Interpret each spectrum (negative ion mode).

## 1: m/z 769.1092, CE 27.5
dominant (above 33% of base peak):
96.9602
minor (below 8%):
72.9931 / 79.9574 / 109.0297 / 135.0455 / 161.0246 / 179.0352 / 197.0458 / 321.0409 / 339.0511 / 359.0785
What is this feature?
Not annotated.

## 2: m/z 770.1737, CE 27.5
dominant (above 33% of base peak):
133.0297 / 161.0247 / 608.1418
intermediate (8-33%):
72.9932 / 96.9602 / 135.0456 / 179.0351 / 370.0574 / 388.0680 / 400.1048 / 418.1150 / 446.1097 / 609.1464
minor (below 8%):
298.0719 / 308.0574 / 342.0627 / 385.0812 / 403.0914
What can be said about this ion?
Not annotated.

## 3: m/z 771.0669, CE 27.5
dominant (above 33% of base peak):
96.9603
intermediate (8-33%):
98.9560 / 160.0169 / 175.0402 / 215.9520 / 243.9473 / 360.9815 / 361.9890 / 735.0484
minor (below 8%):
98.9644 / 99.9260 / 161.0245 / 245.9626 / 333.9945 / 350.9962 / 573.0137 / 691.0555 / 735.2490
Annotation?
Not annotated.

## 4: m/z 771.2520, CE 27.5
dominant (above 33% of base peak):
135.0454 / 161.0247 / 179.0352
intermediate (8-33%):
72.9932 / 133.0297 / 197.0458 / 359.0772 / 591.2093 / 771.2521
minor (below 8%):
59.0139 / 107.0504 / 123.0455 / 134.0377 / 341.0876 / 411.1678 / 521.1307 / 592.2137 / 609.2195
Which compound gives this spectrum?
C38H43O17-; most likely C38H44O17 as [M-H]-. No structure assigned. (p = 0.90).
Annotated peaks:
  771.2521 C38H43O17- (precursor)
  609.2195 C29H37O14- loss of C9H6O3
  591.2093 C29H35O13- loss of C9H8O4
  521.1307 C24H25O13-
  411.1678 C20H27O9-
  359.0772 C18H15O8-
  197.0458 C9H9O5-
  179.0352 C9H7O4-
  161.0247 C9H5O3-
  135.0454 C8H7O2-
  133.0297 C8H5O2-
  72.9932 C2HO3-

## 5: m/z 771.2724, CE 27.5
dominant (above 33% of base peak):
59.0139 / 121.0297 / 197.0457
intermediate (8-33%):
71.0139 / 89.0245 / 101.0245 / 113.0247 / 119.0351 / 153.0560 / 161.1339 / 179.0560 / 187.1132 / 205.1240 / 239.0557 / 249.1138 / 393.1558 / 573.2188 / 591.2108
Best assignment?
Composition C35H47O19-; not identified further. (p = 0.97).
Annotated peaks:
  591.2108 C29H35O13- loss of C6H12O6
  573.2188 C26H37O14- loss of C9H10O5
  393.1558 C20H25O8-
  249.1138 C14H17O4-
  239.0557 C11H11O6-
  205.1240 C13H17O2-
  197.0457 C9H9O5-
  187.1132 C13H15O-
  179.0560 C6H11O6-
  161.1339 C12H17-
  153.0560 C8H9O3-
  121.0297 C7H5O2-
  119.0351 C4H7O4-
  113.0247 C5H5O3-
  101.0245 C4H5O3-
  89.0245 C3H5O3-
  71.0139 C3H3O2-
  59.0139 C2H3O2-

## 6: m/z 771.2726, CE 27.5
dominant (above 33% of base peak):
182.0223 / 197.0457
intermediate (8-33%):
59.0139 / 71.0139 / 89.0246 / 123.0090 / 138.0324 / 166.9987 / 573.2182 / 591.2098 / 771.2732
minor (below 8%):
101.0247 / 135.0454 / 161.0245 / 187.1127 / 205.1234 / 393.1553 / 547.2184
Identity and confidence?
C35H47O19-; most likely C35H48O19 as [M-H]-. No structure assigned. (p = 0.91).
Annotated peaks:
  771.2732 C35H47O19- (precursor)
  591.2098 C29H35O13- loss of C6H12O6
  573.2182 C26H37O14- loss of C9H10O5
  547.2184 C28H35O11-
  393.1553 C20H25O8-
  205.1234 C13H17O2-
  197.0457 C9H9O5-
  187.1127 C13H15O-
  182.0223 C8H6O5-•
  161.0245 C9H5O3-
  138.0324 C7H6O3-•
  135.0454 C8H7O2-
  101.0247 C4H5O3-
  89.0246 C3H5O3-
  71.0139 C3H3O2-
  59.0139 C2H3O2-

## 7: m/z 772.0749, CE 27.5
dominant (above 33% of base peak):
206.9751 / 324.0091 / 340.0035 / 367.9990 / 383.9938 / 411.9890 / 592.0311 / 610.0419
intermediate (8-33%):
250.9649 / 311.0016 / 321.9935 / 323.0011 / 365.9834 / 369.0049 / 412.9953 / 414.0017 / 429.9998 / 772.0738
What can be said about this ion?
Unassigned.

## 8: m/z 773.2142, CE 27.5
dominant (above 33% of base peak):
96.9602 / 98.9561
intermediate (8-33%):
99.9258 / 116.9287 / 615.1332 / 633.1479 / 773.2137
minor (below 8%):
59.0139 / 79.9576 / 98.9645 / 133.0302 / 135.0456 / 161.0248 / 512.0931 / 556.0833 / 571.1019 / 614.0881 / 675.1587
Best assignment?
No confident match or formula.

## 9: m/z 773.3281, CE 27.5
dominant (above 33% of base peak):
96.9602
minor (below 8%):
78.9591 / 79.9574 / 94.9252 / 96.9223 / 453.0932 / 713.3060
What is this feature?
Unassigned.

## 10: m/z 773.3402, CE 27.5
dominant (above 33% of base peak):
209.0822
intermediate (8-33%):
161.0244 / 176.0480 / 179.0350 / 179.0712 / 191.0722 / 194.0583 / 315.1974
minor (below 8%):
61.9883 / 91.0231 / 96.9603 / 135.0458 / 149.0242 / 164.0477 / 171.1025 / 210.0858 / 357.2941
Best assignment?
No annotation.

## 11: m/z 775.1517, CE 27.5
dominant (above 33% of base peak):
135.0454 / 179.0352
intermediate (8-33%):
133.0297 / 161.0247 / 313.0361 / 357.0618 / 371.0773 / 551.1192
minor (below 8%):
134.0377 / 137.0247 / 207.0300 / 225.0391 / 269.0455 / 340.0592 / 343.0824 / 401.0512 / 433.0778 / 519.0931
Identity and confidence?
C38H31O18-; most likely C38H32O18 as [M-H]-. No structure assigned. (p = 0.93).
Annotated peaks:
  551.1192 C28H23O12-
  519.0931 C27H19O11-
  433.0778 C20H17O11-
  401.0512 C19H13O10-
  371.0773 C19H15O8-
  357.0618 C18H13O8-
  343.0824 C18H15O7-
  313.0361 C16H9O7-
  269.0455 C15H9O5-
  207.0300 C10H7O5-
  179.0352 C9H7O4-
  161.0247 C9H5O3-
  137.0247 C7H5O3-
  135.0454 C8H7O2-
  133.0297 C8H5O2-

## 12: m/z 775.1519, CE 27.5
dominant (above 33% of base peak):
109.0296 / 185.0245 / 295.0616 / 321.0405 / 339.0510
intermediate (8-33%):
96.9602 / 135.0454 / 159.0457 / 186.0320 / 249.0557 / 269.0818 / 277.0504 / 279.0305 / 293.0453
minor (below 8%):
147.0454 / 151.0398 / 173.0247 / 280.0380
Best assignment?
C38H31O18-; most likely C38H32O18 as [M-H]-. No structure assigned. Class: 2-arylbenzofuran flavonoids. (p = 0.93).
Annotated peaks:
  339.0510 C18H11O7-
  295.0616 C17H11O5-
  293.0453 C17H9O5-
  277.0504 C17H9O4-
  269.0818 C16H13O4-
  249.0557 C16H9O3-
  186.0320 C11H6O3-•
  159.0457 C10H7O2-
  151.0398 C8H7O3-
  147.0454 C9H7O2-
  135.0454 C8H7O2-
  109.0296 C6H5O2-

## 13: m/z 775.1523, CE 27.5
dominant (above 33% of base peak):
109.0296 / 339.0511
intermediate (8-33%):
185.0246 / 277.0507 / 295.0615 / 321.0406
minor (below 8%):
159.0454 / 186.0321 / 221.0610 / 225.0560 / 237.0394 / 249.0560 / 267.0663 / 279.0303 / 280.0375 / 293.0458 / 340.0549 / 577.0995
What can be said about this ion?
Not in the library, but it fragments like 9''-Methyl salvianolate B (COC(=O)C(Cc1ccc(O)c(O)c1)OC(=O)C1c2c(C=CC(=O)OC(Cc3ccc(O)c(O)c3)C(=O)O)ccc(O)c2OC1c1ccc(O)c(O)c1) offset by +43.9898 = +CO2. Formula C38H32O18, [M-H]-. Likely change: a carboxyl group added. The scaffold is a hypothesis.
Annotated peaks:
  577.0995 C29H21O13- loss of C9H10O5
  339.0511 C18H11O7-
  295.0615 C17H11O5-
  293.0458 C17H9O5-
  277.0507 C17H9O4-
  267.0663 C16H11O4-
  249.0560 C16H9O3-
  225.0560 C14H9O3-
  221.0610 C15H9O2-
  159.0454 C10H7O2-
  109.0296 C6H5O2-

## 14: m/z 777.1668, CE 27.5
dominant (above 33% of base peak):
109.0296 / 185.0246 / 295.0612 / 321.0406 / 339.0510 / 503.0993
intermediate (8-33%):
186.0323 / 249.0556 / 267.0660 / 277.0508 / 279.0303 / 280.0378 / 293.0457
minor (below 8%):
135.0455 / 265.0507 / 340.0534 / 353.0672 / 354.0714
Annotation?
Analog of 9'''-Methyl salvianolate B (COC(=O)C(Cc1ccc(O)c(O)c1)OC(=O)C=Cc1ccc(O)c2c1C(C(=O)OC(Cc1ccc(O)c(O)c1)C(=O)O)C(c1ccc(O)c(O)c1)O2); mass difference +46.0055, +CH2O2. Likely C38H34O18, observed as [M-H]-. The link is tentative.
Annotated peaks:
  339.0510 C18H11O7-
  295.0612 C17H11O5-
  293.0457 C17H9O5-
  277.0508 C17H9O4-
  267.0660 C16H11O4-
  265.0507 C16H9O4-
  249.0556 C16H9O3-
  186.0323 C11H6O3-•
  135.0455 C8H7O2-
  109.0296 C6H5O2-

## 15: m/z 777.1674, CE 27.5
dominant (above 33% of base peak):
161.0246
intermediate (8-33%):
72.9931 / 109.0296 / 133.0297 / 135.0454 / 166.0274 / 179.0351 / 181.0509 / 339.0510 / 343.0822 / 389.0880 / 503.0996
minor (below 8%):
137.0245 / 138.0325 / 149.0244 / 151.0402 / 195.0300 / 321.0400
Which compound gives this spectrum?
Composition C38H33O18-; not identified further. (p = 0.98).
Annotated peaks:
  503.0996 C27H19O10-
  389.0880 C19H17O9-
  343.0822 C18H15O7-
  339.0510 C18H11O7-
  195.0300 C9H7O5-
  181.0509 C9H9O4-
  179.0351 C9H7O4-
  161.0246 C9H5O3-
  151.0402 C8H7O3-
  149.0244 C8H5O3-
  137.0245 C7H5O3-
  135.0454 C8H7O2-
  133.0297 C8H5O2-
  109.0296 C6H5O2-
  72.9931 C2HO3-

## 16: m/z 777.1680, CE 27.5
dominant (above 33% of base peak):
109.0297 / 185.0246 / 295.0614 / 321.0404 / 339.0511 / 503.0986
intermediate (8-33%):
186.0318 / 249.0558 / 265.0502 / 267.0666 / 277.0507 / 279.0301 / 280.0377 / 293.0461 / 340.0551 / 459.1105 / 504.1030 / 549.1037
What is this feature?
Level 3: related to the [M-H]- ion of 9'''-Methyl salvianolate B, COC(=O)C(Cc1ccc(O)c(O)c1)OC(=O)C=Cc1ccc(O)c2c1C(C(=O)OC(Cc1ccc(O)c(O)c1)C(=O)O)C(c1ccc(O)c(O)c1)O2, with +CH2O2 (+46.0055 Da). That gives C38H34O18 ([M-H]-). Treat the relationship as a lead only.
Annotated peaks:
  339.0511 C18H11O7-
  295.0614 C17H11O5-
  293.0461 C17H9O5-
  277.0507 C17H9O4-
  267.0666 C16H11O4-
  265.0502 C16H9O4-
  249.0558 C16H9O3-
  109.0297 C6H5O2-

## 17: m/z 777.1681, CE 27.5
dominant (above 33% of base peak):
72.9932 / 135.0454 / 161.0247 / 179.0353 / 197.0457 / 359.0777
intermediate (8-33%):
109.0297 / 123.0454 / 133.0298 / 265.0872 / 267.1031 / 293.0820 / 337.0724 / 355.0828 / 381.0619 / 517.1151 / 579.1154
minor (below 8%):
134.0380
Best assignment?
C38H33O18-; most likely C38H34O18 as [M-H]-. No structure assigned. (p = 0.91).
Annotated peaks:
  579.1154 C29H23O13- loss of C9H10O5
  517.1151 C28H21O10-
  381.0619 C20H13O8-
  359.0777 C18H15O8-
  355.0828 C19H15O7-
  337.0724 C19H13O6-
  293.0820 C18H13O4-
  267.1031 C17H15O3-
  265.0872 C17H13O3-
  197.0457 C9H9O5-
  179.0353 C9H7O4-
  161.0247 C9H5O3-
  135.0454 C8H7O2-
  133.0298 C8H5O2-
  123.0454 C7H7O2-
  109.0297 C6H5O2-
  72.9932 C2HO3-

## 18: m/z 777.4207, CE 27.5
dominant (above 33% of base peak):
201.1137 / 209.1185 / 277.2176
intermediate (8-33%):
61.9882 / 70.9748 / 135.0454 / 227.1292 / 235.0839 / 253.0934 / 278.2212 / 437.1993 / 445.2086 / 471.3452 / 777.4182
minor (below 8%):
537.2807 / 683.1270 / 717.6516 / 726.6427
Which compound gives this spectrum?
Unassigned.

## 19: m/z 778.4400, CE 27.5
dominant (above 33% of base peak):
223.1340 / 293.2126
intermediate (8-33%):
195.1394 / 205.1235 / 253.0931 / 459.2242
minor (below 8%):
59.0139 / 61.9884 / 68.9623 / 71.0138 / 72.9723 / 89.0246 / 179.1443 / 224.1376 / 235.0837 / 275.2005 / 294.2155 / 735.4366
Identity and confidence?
Not annotated.

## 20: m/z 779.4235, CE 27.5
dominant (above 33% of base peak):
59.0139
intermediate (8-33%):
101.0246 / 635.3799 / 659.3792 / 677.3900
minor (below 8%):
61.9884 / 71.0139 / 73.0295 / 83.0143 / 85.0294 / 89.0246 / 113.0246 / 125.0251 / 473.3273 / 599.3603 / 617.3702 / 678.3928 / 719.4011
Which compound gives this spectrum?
Composition C41H63O14-; not identified further. (p = 1.00).
Annotated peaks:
  719.4011 C39H59O12- loss of C2H4O2
  677.3900 C37H57O11- loss of C4H6O3
  659.3792 C37H55O10- loss of C4H8O4
  635.3799 C35H55O10- loss of C6H8O4
  617.3702 C35H53O9- loss of C6H10O5
  473.3273 C29H45O5-
  113.0246 C5H5O3-
  101.0246 C4H5O3-
  71.0139 C3H3O2-
  59.0139 C2H3O2-

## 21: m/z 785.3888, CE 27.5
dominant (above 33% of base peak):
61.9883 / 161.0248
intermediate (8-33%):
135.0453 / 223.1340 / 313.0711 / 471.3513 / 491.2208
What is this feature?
Not annotated.

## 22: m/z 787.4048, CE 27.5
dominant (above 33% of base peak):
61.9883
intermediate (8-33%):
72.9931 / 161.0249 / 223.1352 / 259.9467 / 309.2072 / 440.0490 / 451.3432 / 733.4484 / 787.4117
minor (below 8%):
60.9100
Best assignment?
Unassigned.

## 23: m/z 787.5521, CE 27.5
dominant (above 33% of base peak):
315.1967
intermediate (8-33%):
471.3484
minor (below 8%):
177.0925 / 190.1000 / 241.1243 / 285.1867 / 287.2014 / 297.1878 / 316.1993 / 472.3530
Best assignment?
No confident match or formula.

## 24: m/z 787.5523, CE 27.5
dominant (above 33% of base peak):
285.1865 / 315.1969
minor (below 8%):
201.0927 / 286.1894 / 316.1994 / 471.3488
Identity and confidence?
Unassigned.

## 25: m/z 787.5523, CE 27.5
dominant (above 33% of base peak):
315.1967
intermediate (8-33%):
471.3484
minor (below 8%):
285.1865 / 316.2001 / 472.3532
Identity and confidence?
Not annotated.

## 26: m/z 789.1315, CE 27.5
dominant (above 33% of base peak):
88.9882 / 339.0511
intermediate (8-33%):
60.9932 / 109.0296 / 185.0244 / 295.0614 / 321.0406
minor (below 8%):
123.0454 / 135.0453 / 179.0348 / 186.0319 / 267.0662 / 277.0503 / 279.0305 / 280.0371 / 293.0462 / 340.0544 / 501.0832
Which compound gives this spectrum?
No annotation.

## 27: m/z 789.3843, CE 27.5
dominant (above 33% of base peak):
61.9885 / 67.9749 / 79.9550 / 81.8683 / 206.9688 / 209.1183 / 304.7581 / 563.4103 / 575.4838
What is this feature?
No annotation.

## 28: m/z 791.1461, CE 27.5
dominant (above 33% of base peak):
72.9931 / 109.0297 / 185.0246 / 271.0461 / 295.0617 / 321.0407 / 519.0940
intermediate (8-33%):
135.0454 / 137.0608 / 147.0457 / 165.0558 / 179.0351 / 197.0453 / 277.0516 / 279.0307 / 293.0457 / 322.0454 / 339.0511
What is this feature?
C38H31O19-; most likely C38H32O19 as [M-H]-. No structure assigned. Class: 2-arylbenzofuran flavonoids. (p = 0.92).
Annotated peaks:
  519.0940 C27H19O11-
  339.0511 C18H11O7-
  295.0617 C17H11O5-
  293.0457 C17H9O5-
  277.0516 C17H9O4-
  271.0461 C11H11O8-
  197.0453 C9H9O5-
  179.0351 C9H7O4-
  165.0558 C9H9O3-
  147.0457 C9H7O2-
  137.0608 C8H9O2-
  135.0454 C8H7O2-
  109.0297 C6H5O2-
  72.9931 C2HO3-

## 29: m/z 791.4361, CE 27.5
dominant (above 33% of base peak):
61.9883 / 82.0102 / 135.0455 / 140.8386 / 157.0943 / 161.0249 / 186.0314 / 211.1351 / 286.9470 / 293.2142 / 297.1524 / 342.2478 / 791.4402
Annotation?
Unknown.
